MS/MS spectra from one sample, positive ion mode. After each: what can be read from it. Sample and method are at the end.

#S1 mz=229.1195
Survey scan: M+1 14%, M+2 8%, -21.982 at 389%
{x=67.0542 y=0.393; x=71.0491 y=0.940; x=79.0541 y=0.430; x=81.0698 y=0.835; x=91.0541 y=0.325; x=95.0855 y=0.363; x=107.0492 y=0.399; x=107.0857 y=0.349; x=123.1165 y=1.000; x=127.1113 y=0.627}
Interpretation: The ion is C13H18NaO2+. This ion alone may not settle the call. Eluted at 407 s. Energy setting: 60.
Annotated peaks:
  67.0542: C5H7+
  71.0491: C4H7O+
  79.0541: C6H7+
  81.0698: C6H9+
  91.0541: C7H7+
  95.0855: C7H11+
  107.0492: C7H7O+
  107.0857: C8H11+
  123.1165: C9H15+
  127.1113: C8H15O+

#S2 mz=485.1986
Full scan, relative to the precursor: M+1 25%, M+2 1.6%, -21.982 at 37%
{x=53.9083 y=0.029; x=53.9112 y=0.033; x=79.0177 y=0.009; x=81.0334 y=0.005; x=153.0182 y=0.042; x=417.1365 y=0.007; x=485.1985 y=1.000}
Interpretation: The ion is C21H34NaO11+. This ion alone may not settle the call. Eluted at 408 s. Energy setting: 60.
Annotated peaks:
  79.0177: C5H3O+
  81.0334: C5H5O+
  153.0182: C7H5O4+
  417.1365: C16H26NaO11+
  485.1985: C21H34NaO11+ precursor

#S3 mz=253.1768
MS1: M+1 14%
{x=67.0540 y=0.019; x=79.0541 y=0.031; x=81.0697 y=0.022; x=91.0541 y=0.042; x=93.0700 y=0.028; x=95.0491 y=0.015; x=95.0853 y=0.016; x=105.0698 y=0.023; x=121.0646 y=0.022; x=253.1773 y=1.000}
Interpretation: Formula only (level 4): C11H20N6O, [M+H]+. Eluted at 408 s. Energy setting: 60.
Annotated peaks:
  67.0540: C5H7+
  79.0541: C6H7+
  81.0697: C6H9+
  91.0541: C7H7+
  93.0700: C7H9+
  95.0491: C6H7O+
  95.0853: C7H11+
  253.1773: C11H21N6O+ precursor

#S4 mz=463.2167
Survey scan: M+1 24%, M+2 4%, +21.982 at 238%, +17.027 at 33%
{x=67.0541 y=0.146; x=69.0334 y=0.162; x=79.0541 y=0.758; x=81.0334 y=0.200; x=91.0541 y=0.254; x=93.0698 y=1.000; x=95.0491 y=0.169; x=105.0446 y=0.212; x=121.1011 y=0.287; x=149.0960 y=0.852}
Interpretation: The ion is C21H35O11+. Eluted at 409 s. Energy setting: 60.
Annotated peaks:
  67.0541: C5H7+
  69.0334: C4H5O+
  79.0541: C6H7+
  81.0334: C5H5O+
  91.0541: C7H7+
  93.0698: C7H9+
  95.0491: C6H7O+
  121.1011: C9H13+
  149.0960: C10H13O+

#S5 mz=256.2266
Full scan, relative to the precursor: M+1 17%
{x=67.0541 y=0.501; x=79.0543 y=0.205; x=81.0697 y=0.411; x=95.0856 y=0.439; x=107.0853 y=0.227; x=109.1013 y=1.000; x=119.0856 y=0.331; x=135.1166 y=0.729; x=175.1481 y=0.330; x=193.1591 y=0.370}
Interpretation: The ion is C15H30NO2+. Eluted at 409 s. Energy setting: 60.
Annotated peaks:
  67.0541: C5H7+
  79.0543: C6H7+
  81.0697: C6H9+
  95.0856: C7H11+
  107.0853: C8H11+
  109.1013: C8H13+
  119.0856: C9H11+
  135.1166: C10H15+
  175.1481: C13H19+
  193.1591: C13H21O+

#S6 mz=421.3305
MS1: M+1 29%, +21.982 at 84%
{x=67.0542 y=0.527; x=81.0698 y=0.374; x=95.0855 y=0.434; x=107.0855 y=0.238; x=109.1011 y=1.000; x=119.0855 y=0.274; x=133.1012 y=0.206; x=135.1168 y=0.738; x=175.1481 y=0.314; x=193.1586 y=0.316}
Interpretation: The ion is C26H45O4+. Eluted at 409 s. Energy setting: 60.
Annotated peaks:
  67.0542: C5H7+
  81.0698: C6H9+
  95.0855: C7H11+
  107.0855: C8H11+
  109.1011: C8H13+
  119.0855: C9H11+
  133.1012: C10H13+
  135.1168: C10H15+
  175.1481: C13H19+
  193.1586: C13H21O+

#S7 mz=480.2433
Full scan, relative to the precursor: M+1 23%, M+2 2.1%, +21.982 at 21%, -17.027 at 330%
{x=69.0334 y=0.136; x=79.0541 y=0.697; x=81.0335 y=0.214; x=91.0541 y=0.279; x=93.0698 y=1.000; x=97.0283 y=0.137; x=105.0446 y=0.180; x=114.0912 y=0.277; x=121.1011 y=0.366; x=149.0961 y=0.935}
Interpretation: The ion is C21H38NO11+. Eluted at 410 s. Energy setting: 60.
Annotated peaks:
  69.0334: C4H5O+
  79.0541: C6H7+
  81.0335: C5H5O+
  91.0541: C7H7+
  93.0698: C7H9+
  97.0283: C5H5O2+
  121.1011: C9H13+
  149.0961: C10H13O+

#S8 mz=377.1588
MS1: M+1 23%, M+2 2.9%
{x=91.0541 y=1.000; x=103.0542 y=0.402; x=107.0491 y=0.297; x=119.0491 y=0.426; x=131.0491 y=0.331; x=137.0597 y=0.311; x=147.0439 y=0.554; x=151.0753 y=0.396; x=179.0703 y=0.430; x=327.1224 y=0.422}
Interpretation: The ion is C20H25O7+. Eluted at 412 s. Energy setting: 60.
Annotated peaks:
  91.0541: C7H7+
  103.0542: C8H7+
  107.0491: C7H7O+
  119.0491: C8H7O+
  131.0491: C9H7O+
  137.0597: C8H9O2+
  147.0439: C9H7O2+
  151.0753: C9H11O2+
  179.0703: C10H11O3+
  327.1224: C19H19O5+

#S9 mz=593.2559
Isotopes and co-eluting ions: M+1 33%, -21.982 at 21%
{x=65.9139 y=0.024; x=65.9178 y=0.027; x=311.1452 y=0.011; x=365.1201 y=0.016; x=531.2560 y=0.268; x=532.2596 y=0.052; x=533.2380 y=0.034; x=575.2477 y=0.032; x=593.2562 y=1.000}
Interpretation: Ion C28H42NaO12+, likely [M+Na]+ of C28H42O12; structure open. Eluted at 414 s. Energy setting: 60.
Annotated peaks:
  365.1201: C16H22NaO8+
  531.2560: C27H40NaO9+
  533.2380: C28H37O10+
  593.2562: C28H42NaO12+ precursor

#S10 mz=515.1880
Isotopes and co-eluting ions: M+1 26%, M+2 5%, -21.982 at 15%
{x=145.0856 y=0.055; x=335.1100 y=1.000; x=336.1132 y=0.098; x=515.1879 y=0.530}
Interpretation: Ion C25H32NaO10+, likely [M+Na]+ of C25H32O10; structure open. Eluted at 415 s. Energy setting: 60.
Annotated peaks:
  145.0856: C7H13O3+
  335.1100: C15H20NaO7+
  515.1879: C25H32NaO10+ precursor
Structure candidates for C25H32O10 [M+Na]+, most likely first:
  COc1cc(C2Oc3cc(CCCOC4OC(C)C(O)C(O)C4O)ccc3OC2CO)ccc1O (14%)
  COc1cc(C2Oc3ccc(CCCOC4OC(C)C(O)C(O)C4O)cc3OC2CO)ccc1O (7%)
  none of these (79%)

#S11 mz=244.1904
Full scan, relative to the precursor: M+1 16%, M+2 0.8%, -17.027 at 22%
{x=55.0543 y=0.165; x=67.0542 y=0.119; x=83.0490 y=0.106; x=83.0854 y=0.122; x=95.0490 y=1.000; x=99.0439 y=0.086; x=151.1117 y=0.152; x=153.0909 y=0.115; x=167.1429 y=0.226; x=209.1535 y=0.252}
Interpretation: The ion is C13H26NO3+. Eluted at 415 s. Energy setting: 60.
Annotated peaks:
  55.0543: C4H7+
  67.0542: C5H7+
  83.0490: C5H7O+
  83.0854: C6H11+
  95.0490: C6H7O+
  99.0439: C5H7O2+
  151.1117: C10H15O+
  167.1429: C11H19O+
  209.1535: C13H21O2+

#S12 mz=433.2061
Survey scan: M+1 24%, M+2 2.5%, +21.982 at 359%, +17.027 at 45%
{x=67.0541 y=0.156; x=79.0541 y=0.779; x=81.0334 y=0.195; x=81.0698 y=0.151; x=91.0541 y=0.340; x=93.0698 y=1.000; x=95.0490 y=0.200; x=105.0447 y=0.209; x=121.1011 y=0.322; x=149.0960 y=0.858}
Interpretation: Ion C20H33O10+, likely [M+H]+ of C20H32O10; structure open. Eluted at 415 s. Energy setting: 60.
Annotated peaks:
  67.0541: C5H7+
  79.0541: C6H7+
  81.0334: C5H5O+
  81.0698: C6H9+
  91.0541: C7H7+
  93.0698: C7H9+
  95.0490: C6H7O+
  121.1011: C9H13+
  149.0960: C10H13O+
Structure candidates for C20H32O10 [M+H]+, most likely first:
  C=CC(C)(O)CCC=C(C)C(=O)OCC1OC(OC(C)(C)C(=O)O)C(O)C(O)C1O (11%)
  none of these (89%)

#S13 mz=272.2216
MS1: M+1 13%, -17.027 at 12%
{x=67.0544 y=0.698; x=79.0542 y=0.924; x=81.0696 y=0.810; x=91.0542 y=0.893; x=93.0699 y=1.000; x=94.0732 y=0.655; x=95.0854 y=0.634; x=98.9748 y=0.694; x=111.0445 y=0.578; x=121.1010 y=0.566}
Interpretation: The ion is C15H30NO3+. Eluted at 416 s. Energy setting: 60.
Annotated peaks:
  67.0544: C5H7+
  79.0542: C6H7+
  81.0696: C6H9+
  91.0542: C7H7+
  93.0699: C7H9+
  95.0854: C7H11+
  111.0445: C6H7O2+
  121.1010: C9H13+

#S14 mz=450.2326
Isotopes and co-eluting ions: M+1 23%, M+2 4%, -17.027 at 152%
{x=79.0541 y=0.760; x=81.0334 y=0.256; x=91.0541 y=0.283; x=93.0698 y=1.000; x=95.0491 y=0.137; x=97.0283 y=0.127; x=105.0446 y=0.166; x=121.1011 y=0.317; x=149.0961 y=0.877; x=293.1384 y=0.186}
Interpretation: Ion C20H36NO10+, likely [M+NH4]+ of C20H32O10; structure open. Eluted at 416 s. Energy setting: 60.
Annotated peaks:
  79.0541: C6H7+
  81.0334: C5H5O+
  91.0541: C7H7+
  93.0698: C7H9+
  95.0491: C6H7O+
  97.0283: C5H5O2+
  121.1011: C9H13+
  149.0961: C10H13O+
Structure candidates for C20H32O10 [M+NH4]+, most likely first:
  C=CC(C)(O)CCC=C(C)C(=O)OCC1OC(OC(C)(C)C(=O)O)C(O)C(O)C1O (11%)
  none of these (89%)

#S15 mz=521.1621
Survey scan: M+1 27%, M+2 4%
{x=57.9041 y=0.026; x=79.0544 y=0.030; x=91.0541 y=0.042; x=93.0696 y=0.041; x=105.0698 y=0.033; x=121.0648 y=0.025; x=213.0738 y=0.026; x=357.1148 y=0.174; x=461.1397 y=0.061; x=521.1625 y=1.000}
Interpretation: Ion C23H30NaO12+, likely [M+Na]+ of C23H30O12; structure open. Eluted at 417 s. Energy setting: 60.
Annotated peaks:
  79.0544: C6H7+
  91.0541: C7H7+
  93.0696: C7H9+
  105.0698: C8H9+
  121.0648: C8H9O+
  213.0738: C8H14NaO5+
  357.1148: C14H22NaO9+
  521.1625: C23H30NaO12+ precursor

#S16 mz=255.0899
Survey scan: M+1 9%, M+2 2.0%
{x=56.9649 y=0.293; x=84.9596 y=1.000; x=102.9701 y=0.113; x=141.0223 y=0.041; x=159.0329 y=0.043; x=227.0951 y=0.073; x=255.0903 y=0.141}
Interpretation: No annotation. Eluted at 418 s. Energy setting: 60.

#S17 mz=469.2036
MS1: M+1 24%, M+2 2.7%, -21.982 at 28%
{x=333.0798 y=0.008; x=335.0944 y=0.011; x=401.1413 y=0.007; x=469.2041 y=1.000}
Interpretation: The ion is C21H34NaO10+. Eluted at 419 s. Energy setting: 60.
Annotated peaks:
  333.0798: C11H18NaO10+
  335.0944: C11H20NaO10+
  401.1413: C16H26NaO10+
  469.2041: C21H34NaO10+ precursor

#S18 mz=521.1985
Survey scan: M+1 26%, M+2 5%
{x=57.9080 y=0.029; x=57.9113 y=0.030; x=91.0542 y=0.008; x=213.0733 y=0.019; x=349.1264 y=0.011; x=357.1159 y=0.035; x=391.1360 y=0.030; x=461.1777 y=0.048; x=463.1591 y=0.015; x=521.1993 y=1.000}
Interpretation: Ion C24H34NaO11+, likely [M+Na]+ of C24H34O11; structure open. Eluted at 419 s. Energy setting: 60.
Annotated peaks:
  91.0542: C7H7+
  213.0733: C8H14NaO5+
  349.1264: C16H22NaO7+
  357.1159: C14H22NaO9+
  391.1360: C18H24NaO8+
  461.1777: C22H30NaO9+
  521.1993: C24H34NaO11+ precursor

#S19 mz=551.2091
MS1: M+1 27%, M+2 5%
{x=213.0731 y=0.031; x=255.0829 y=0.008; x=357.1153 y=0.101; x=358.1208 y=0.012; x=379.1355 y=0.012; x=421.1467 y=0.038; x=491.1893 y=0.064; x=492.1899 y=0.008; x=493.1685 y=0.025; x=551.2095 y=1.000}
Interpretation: Ion C25H36NaO12+, likely [M+Na]+ of C25H36O12; structure open. Eluted at 420 s. Energy setting: 60.
Annotated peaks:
  213.0731: C8H14NaO5+
  255.0829: C10H16NaO6+
  357.1153: C14H22NaO9+
  379.1355: C17H24NaO8+
  421.1467: C19H26NaO9+
  491.1893: C23H32NaO10+
  493.1685: C22H30NaO11+
  551.2095: C25H36NaO12+ precursor

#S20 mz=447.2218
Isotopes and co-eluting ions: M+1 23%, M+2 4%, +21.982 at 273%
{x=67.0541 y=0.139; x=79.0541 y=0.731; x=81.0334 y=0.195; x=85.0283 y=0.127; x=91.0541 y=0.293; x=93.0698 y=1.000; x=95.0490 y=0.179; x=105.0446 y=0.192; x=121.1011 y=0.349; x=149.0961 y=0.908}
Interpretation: Ion C21H35O10+, likely [M+H]+ of C21H34O10; structure open. Likely class: Saccharolipids. Eluted at 420 s. Energy setting: 60.
Annotated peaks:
  67.0541: C5H7+
  79.0541: C6H7+
  81.0334: C5H5O+
  85.0283: C4H5O2+
  91.0541: C7H7+
  93.0698: C7H9+
  95.0490: C6H7O+
  121.1011: C9H13+
  149.0961: C10H13O+

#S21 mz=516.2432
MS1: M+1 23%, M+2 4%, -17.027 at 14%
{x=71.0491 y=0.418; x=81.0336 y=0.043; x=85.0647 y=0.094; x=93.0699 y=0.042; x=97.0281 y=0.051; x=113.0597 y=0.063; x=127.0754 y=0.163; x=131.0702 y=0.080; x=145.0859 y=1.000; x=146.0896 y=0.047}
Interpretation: Ion C24H38NO11+, likely [M+NH4]+ of C24H34O11; structure open. This ion alone may not settle the call. Eluted at 421 s. Energy setting: 60.
Annotated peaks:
  71.0491: C4H7O+
  81.0336: C5H5O+
  85.0647: C5H9O+
  93.0699: C7H9+
  97.0281: C5H5O2+
  113.0597: C6H9O2+
  127.0754: C7H11O2+
  131.0702: C6H11O3+
  145.0859: C7H13O3+

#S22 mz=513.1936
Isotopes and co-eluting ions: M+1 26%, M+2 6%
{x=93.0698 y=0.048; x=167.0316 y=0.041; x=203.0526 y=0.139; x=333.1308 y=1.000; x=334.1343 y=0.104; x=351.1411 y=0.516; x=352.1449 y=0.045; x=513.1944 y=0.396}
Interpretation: Ion C22H34NaO12+, likely [M+Na]+ of C22H34O12; structure open. Eluted at 421 s. Energy setting: 60.
Annotated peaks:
  93.0698: C7H9+
  167.0316: C6H8NaO4+
  203.0526: C6H12NaO6+
  333.1308: C16H22NaO6+
  351.1411: C16H24NaO7+
  513.1944: C22H34NaO12+ precursor
Structure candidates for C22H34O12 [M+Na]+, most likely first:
  C=C(C)C1CC=C(C(=O)OCC2OC(OC3(CO)OC(CO)C(O)C3O)C(O)C(O)C2O)CC1 (in silico) (13%)
  CC(C)(OC1OC(CO)C(O)C(O)C1O)c1ccc(COC2OC(CO)C(O)C(O)C2O)cc1 (in silico) (3%)
  none of these (84%)

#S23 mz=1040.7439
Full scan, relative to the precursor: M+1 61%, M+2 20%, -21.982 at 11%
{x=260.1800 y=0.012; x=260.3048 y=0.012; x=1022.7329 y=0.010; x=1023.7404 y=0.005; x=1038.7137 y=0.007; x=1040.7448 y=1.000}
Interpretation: Not annotated. Eluted at 422 s. Energy setting: 60.

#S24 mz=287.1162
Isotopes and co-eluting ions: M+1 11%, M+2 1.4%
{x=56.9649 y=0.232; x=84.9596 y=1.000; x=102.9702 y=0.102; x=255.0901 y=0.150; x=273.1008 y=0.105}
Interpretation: No confident match or formula. Eluted at 423 s. Energy setting: 60.

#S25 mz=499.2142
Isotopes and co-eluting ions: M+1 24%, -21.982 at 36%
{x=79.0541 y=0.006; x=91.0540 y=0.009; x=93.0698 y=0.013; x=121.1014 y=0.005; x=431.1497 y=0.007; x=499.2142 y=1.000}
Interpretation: The ion is C22H36NaO11+. This ion alone may not settle the call. Eluted at 424 s. Energy setting: 60.
Annotated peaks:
  79.0541: C6H7+
  91.0540: C7H7+
  93.0698: C7H9+
  121.1014: C9H13+
  499.2142: C22H36NaO11+ precursor

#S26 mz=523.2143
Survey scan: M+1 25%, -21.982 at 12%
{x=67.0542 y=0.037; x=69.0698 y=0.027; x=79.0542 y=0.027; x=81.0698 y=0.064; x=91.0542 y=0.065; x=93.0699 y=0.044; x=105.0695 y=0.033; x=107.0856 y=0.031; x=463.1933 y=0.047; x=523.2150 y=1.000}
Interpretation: Ion C24H36NaO11+, likely [M+Na]+ of C24H36O11; structure open. Eluted at 425 s. Energy setting: 60.
Annotated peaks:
  67.0542: C5H7+
  69.0698: C5H9+
  79.0542: C6H7+
  81.0698: C6H9+
  91.0542: C7H7+
  93.0699: C7H9+
  105.0695: C8H9+
  107.0856: C8H11+
  463.1933: C22H32NaO9+
  523.2150: C24H36NaO11+ precursor

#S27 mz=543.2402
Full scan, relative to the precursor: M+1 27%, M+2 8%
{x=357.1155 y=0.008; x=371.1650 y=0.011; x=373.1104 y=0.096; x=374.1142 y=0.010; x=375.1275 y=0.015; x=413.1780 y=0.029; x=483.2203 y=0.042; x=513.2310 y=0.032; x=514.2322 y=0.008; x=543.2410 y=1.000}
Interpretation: Ion C24H40NaO12+, likely [M+Na]+ of C24H40O12; structure open. Eluted at 426 s. Energy setting: 60.
Annotated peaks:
  357.1155: C14H22NaO9+
  373.1104: C14H22NaO10+
  375.1275: C16H23O10+
  413.1780: C18H30NaO9+
  483.2203: C22H36NaO10+
  513.2310: C23H38NaO11+
  543.2410: C24H40NaO12+ precursor

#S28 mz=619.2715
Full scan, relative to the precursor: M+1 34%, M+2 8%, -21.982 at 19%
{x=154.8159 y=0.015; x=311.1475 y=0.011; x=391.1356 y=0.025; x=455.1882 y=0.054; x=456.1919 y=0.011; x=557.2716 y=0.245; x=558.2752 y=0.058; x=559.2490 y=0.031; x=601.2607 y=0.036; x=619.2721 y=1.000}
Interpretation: Ion C30H44NaO12+, likely [M+Na]+ of C30H44O12; structure open. Eluted at 430 s. Energy setting: 60.
Annotated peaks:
  391.1356: C18H24NaO8+
  455.1882: C20H32NaO10+
  557.2716: C29H42NaO9+
  601.2607: C30H42NaO11+
  619.2721: C30H44NaO12+ precursor

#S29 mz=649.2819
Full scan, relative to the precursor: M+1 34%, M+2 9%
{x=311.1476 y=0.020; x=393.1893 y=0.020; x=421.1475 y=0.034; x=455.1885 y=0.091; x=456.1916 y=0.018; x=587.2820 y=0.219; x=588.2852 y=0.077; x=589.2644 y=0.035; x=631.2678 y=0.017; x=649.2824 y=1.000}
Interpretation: Ion C31H46NaO13+, likely [M+Na]+ of C31H46O13; structure open. Eluted at 430 s. Energy setting: 60.
Annotated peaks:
  393.1893: C21H29O7+
  421.1475: C19H26NaO9+
  455.1885: C20H32NaO10+
  587.2820: C30H44NaO10+
  589.2644: C31H41O11+
  649.2824: C31H46NaO13+ precursor

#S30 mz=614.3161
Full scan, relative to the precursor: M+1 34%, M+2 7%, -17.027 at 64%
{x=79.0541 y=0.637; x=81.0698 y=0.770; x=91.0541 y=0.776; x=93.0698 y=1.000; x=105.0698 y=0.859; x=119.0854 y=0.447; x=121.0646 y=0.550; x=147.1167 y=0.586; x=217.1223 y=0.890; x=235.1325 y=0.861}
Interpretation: Ion C30H48NO12+, likely [M+NH4]+ of C30H44O12; structure open. Eluted at 431 s. Energy setting: 60.
Annotated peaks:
  79.0541: C6H7+
  81.0698: C6H9+
  91.0541: C7H7+
  93.0698: C7H9+
  105.0698: C8H9+
  119.0854: C9H11+
  121.0646: C8H9O+
  147.1167: C11H15+
  217.1223: C14H17O2+
  235.1325: C14H19O3+

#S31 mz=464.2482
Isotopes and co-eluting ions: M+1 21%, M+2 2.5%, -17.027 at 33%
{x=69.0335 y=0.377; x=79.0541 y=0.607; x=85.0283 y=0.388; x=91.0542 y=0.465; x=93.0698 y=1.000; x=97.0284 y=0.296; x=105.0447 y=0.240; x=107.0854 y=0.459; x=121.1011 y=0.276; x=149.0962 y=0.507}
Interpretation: Ion C21H38NO10+, likely [M+NH4]+ of C21H34O10; structure open. Eluted at 432 s. Energy setting: 60.
Annotated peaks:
  69.0335: C4H5O+
  79.0541: C6H7+
  85.0283: C4H5O2+
  91.0542: C7H7+
  93.0698: C7H9+
  97.0284: C5H5O2+
  107.0854: C8H11+
  121.1011: C9H13+
  149.0962: C10H13O+

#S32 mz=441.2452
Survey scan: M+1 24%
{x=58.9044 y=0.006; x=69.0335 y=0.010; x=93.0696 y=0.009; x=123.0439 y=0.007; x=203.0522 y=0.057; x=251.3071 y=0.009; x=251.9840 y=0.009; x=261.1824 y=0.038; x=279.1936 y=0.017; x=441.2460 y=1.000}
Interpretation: Ion C21H38NaO8+, likely [M+Na]+ of C21H38O8; structure open. Eluted at 433 s. Energy setting: 60.
Annotated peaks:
  69.0335: C4H5O+
  93.0696: C7H9+
  123.0439: C7H7O2+
  203.0522: C6H12NaO6+
  261.1824: C15H26NaO2+
  279.1936: C15H28NaO3+
  441.2460: C21H38NaO8+ precursor

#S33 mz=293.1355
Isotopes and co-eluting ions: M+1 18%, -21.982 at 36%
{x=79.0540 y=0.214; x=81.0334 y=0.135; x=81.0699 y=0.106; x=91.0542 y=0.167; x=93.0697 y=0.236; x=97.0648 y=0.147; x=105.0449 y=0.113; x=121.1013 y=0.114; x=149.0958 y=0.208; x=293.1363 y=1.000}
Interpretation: The ion is C14H22NaO5+. This ion alone may not settle the call. Eluted at 436 s. Energy setting: 60.
Annotated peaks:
  79.0540: C6H7+
  81.0334: C5H5O+
  81.0699: C6H9+
  91.0542: C7H7+
  93.0697: C7H9+
  97.0648: C6H9O+
  121.1013: C9H13+
  149.0958: C10H13O+
  293.1363: C14H22NaO5+ precursor

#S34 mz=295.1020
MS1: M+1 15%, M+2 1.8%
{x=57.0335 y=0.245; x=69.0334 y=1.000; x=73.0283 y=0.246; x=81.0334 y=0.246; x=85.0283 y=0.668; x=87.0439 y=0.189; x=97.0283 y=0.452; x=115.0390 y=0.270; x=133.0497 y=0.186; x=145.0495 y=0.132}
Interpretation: The ion is C11H19O9+. Eluted at 438 s. Energy setting: 60.
Annotated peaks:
  57.0335: C3H5O+
  69.0334: C4H5O+
  73.0283: C3H5O2+
  81.0334: C5H5O+
  85.0283: C4H5O2+
  87.0439: C4H7O2+
  97.0283: C5H5O2+
  115.0390: C5H7O3+
  133.0497: C5H9O4+
  145.0495: C6H9O4+
Structure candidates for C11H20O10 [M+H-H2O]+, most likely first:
  Vicianose, OC1COC(OCC2OC(O)C(O)C(O)C2O)C(O)C1O (15%)
  O=CC(O)C(O)C(O)COC1OC(CO)C(O)C(O)C1O (3%)
  none of these (82%)

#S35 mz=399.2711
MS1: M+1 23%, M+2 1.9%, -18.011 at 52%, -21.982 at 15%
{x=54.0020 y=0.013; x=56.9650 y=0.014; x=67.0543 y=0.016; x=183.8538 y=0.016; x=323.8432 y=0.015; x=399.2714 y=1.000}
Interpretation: No confident match or formula. Eluted at 438 s. Energy setting: 60.

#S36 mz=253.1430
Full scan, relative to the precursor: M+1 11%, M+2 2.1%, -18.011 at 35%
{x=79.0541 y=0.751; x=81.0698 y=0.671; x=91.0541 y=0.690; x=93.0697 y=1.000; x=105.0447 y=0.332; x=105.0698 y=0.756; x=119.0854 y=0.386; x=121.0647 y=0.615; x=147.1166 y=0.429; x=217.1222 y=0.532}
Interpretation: Ion C14H21O4+, likely [M+H]+ of C14H20O4; structure open. Eluted at 438 s. Energy setting: 60.
Annotated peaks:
  79.0541: C6H7+
  81.0698: C6H9+
  91.0541: C7H7+
  93.0697: C7H9+
  105.0698: C8H9+
  119.0854: C9H11+
  121.0647: C8H9O+
  147.1166: C11H15+
  217.1222: C14H17O2+

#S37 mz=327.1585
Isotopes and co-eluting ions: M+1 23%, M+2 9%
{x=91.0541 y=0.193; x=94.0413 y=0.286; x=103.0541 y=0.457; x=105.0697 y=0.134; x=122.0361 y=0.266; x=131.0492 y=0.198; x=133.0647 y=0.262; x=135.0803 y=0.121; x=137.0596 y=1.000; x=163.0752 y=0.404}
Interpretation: The ion is C20H23O4+. Eluted at 441 s. Energy setting: 60.
Annotated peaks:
  91.0541: C7H7+
  94.0413: C6H6O+•
  103.0541: C8H7+
  105.0697: C8H9+
  122.0361: C7H6O2+•
  131.0492: C9H7O+
  133.0647: C9H9O+
  135.0803: C9H11O+
  137.0596: C8H9O2+
  163.0752: C10H11O2+

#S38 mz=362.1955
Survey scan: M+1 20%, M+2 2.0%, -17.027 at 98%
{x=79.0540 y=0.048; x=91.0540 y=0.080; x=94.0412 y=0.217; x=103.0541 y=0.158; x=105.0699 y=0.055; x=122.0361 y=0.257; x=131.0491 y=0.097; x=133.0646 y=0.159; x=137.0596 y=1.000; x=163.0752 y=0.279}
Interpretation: Ion C20H28NO5+, likely [M+NH4]+ of C20H24O5; structure open. Eluted at 441 s. Energy setting: 60.
Annotated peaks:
  79.0540: C6H7+
  91.0540: C7H7+
  94.0412: C6H6O+•
  103.0541: C8H7+
  105.0699: C8H9+
  122.0361: C7H6O2+•
  131.0491: C9H7O+
  133.0646: C9H9O+
  137.0596: C8H9O2+
  163.0752: C10H11O2+

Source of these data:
Organism or sample type: Quercus ilex
Acquired on: Thermo Q Exactive Orbitrap
Treatment: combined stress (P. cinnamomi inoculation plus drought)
Time: day 12
Material: leaf
Method: positive mode
Sample: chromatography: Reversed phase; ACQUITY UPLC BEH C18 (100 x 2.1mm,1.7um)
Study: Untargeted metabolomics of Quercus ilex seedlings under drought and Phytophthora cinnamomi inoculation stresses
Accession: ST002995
